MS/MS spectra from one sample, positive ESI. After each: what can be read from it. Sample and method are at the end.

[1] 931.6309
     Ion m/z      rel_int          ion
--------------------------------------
    337.2511          240
    338.2565          193
    412.2858         1000
    413.2875          294
    430.2963          382 C26H40NO4+
    431.2984          235
    448.3045          196
    466.3176          518 C26H44NO6+
    467.3204          207
    931.6218          396  precursor
Call: The ion is C52H87N2O12+. Likely class: Steroids and steroid derivatives. Confidence 1.00. Retention 4.1 min.

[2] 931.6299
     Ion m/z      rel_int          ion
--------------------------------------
    319.2419          112
    337.2519          259
    338.2517          142
    412.2845         1000 C26H38NO3+
    413.2907          280
    430.2944          343 C26H40NO4+
    448.3118          118
    466.3179          596 C26H44NO6+
    467.3191          250
    931.6259          447  precursor
Call: The ion is C52H87N2O12+. Likely class: Steroids and steroid derivatives. Confidence 1.00. Retention 4.1 min.

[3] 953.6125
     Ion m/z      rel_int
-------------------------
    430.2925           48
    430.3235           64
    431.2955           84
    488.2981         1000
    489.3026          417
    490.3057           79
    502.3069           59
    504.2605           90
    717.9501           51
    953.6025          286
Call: The ion is C52H86N2NaO12+. Likely class: Steroids and steroid derivatives. Confidence 1.00. Retention 4.1 min.

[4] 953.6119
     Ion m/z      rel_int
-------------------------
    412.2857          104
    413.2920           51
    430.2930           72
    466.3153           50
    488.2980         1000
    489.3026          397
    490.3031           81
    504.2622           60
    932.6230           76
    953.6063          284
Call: The ion is C52H86N2NaO12+. Likely class: Steroids and steroid derivatives. Confidence 1.00. Retention 4.1 min.

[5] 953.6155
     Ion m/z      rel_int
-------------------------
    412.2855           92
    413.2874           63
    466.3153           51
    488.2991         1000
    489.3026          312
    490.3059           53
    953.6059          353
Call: The ion is C52H86N2NaO12+. Likely class: Steroids and steroid derivatives. Confidence 1.00. Retention 4.2 min.

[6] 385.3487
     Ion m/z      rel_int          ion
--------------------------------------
     97.0626           53
    109.0645          150     C7H9O+
    109.1025           52     C8H13+
    123.0806           96    C8H11O+
    133.0988           50
    145.1013           49    C11H13+
    207.2124           46 C15H27+ (C12H18O lost)
    241.1975           38 C18H25+ (C9H20O lost)
    367.3352          114 C27H43+ (H2O lost)
    385.3475         1000  precursor
Call: The ion is C27H45O+. Likely class: Steroids and steroid derivatives. Confidence 0.97. Retention 13.0 min.

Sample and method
Sample origin: Cyanobacteria
Acquired on: maXis
Preparation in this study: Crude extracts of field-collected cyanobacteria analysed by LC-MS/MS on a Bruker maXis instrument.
Sample: material: field-collected marine cyanobacteria crude extract; method: maXis LC-MS/MS
Project: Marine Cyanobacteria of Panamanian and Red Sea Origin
Tags: cyanobacteria
MassIVE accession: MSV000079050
